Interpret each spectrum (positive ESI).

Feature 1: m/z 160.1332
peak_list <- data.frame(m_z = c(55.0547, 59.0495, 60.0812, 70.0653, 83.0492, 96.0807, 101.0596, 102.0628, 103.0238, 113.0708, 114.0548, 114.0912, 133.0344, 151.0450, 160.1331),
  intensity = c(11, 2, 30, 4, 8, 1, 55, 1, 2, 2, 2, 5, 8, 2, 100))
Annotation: The ion is C8H18NO2+. RT = 0.3 min

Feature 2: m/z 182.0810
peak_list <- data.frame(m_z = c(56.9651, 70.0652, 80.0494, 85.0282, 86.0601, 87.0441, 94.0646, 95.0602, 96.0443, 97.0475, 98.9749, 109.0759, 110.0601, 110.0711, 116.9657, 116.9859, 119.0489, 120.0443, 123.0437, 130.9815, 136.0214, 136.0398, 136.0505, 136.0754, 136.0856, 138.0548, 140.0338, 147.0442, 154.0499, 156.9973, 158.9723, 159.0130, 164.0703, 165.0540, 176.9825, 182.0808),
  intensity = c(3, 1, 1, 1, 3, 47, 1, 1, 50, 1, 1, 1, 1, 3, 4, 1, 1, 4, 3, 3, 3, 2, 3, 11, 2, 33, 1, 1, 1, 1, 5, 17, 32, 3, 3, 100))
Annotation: Fragments: 164.0703 C9H10NO2+, 138.0548 C7H8NO2+, 96.0443 C5H6NO+, 87.0441 C4H7O2+. The ion is C9H12NO3+. RT = 0.3 min

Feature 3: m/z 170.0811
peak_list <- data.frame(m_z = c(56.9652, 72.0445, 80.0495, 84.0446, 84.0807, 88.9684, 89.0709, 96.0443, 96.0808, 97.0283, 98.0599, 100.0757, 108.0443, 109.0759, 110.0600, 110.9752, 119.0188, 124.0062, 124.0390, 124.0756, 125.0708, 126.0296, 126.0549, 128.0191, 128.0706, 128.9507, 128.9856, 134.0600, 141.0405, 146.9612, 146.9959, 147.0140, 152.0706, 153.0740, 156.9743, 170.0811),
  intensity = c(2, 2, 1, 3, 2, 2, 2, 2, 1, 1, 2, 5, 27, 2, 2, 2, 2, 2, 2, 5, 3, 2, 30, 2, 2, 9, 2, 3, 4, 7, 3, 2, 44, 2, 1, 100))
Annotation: Peaks explained: 152.0706 C8H10NO2+, 126.0549 C6H8NO2+, 124.0756 C7H10NO+, 108.0443 C6H6NO+. The ion is C8H12NO3+. RT = 0.3 min

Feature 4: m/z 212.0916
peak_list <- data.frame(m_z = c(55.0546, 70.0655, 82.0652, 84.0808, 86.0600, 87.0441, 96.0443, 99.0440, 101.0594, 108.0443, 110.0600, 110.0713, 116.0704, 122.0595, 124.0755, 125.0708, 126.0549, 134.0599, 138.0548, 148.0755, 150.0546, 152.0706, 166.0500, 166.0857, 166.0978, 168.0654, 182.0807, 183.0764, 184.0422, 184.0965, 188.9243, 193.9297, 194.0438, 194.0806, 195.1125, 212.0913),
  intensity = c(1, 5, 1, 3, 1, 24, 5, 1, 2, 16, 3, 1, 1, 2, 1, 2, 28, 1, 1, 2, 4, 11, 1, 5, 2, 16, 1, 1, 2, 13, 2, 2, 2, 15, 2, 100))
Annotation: Peaks explained: 168.0654 C8H10NO3+, 126.0549 C6H8NO2+, 108.0443 C6H6NO+, 87.0441 C4H7O2+. The ion is C10H14NO4+. RT = 0.3 min.
Candidates for C10H13NO4 [M+H]+, with the chance of each: 4-[2-formyl-5-(hydroxymethyl)pyrrol-1-yl]butanoic acid, O=Cc1ccc(CO)n1CCCC(=O)O: 0.15 | 4-[5-hydroxy-2-(hydroxymethyl)pyridin-1-ium-1-yl]butanoate, O=C([O-])CCC[n+]1cc(O)ccc1CO: 0.08 | 4-(3-hydroxy-2-methyl-4-oxo-1-pyridinyl)butanoic acid, Cc1c(O)c(=O)ccn1CCCC(=O)O: 0.03 | none of these: 0.74

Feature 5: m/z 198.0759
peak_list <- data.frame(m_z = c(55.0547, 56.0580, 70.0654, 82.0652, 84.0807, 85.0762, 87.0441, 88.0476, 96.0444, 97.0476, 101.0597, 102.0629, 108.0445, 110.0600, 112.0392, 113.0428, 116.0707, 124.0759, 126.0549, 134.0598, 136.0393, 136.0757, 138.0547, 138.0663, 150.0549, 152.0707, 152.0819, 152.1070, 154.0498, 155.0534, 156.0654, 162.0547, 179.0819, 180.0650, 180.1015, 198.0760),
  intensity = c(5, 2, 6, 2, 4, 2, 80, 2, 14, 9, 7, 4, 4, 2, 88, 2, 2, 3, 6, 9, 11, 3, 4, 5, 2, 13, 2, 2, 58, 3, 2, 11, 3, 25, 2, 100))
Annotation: Fragment formulas: 112.0392 C5H6NO2+, 87.0441 C4H7O2+. The ion is C9H12NO4+. RT = 0.4 min.
Candidates for C9H11NO4 [M+H]+, with the chance of each: CC(O)C1C(=O)N2C(C(=O)O)=CCC12: 0.37 | none of these: 0.63

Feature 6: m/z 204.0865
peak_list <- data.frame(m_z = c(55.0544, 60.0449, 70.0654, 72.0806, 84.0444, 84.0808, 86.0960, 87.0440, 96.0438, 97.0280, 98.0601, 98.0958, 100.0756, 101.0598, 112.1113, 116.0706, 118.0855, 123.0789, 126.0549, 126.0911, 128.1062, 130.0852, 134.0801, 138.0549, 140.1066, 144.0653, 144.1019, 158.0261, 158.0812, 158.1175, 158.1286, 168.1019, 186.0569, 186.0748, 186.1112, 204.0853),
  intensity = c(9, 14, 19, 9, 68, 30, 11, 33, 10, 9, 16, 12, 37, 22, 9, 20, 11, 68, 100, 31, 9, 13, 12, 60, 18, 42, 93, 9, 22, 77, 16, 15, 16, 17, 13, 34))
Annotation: Fragments: 144.0653 C6H10NO3+, 138.0549 C7H8NO2+, 126.0549 C6H8NO2+, 100.0756 C5H10NO+, 87.0440 C4H7O2+, 84.0444 C4H6NO+. The ion is C8H14NO5+. RT = 0.4 min

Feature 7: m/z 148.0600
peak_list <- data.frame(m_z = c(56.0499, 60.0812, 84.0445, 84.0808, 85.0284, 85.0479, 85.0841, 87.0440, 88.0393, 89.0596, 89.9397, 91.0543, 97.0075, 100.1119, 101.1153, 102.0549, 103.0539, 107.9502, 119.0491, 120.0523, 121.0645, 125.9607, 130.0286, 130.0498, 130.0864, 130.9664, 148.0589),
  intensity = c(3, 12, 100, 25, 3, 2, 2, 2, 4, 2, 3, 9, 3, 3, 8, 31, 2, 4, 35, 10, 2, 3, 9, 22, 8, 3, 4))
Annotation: Peaks explained: 130.0498 C5H8NO3+, 102.0549 C4H8NO2+, 84.0445 C4H6NO+. [M+H]+ of C5H9NO4: glutamic acid, NC(CCC(=O)O)C(=O)O. RT = 0.4 min.
Candidates for C5H9NO4 [M+H]+, with the chance of each: glutamic acid, NC(CCC(=O)O)C(=O)O: 0.92 | none of these: 0.08

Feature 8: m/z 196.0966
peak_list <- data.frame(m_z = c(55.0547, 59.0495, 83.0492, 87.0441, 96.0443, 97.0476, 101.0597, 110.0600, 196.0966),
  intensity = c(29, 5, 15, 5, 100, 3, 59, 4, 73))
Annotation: Main product ions: 101.0597 C5H9O2+, 96.0443 C5H6NO+, 83.0492 C5H7O+, 55.0547 C4H7+. The ion is C10H14NO3+. RT = 0.4 min.
Candidates for C10H13NO3 [M+H]+, with the chance of each: 5-(4-oxo-1-pyridinyl)pentanoic acid, O=C(O)CCCCn1ccc(=O)cc1: 0.14 | O=C([O-])CCCC[n+]1cccc(O)c1 (in silico): 0.03 | none of these: 0.83

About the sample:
Source: Mus musculus
Instrument: Q Exactive
Latitude and longitude as deposited: 42.06 N, 87.67 W
Time: post stress
Sleep: ad libitum
Extract: methanol-water (1:1)
Method: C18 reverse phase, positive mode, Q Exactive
Material: stool
Treatment: BBS (control)
Strain: C57BL/6N
Study: ONR Primary - Stool
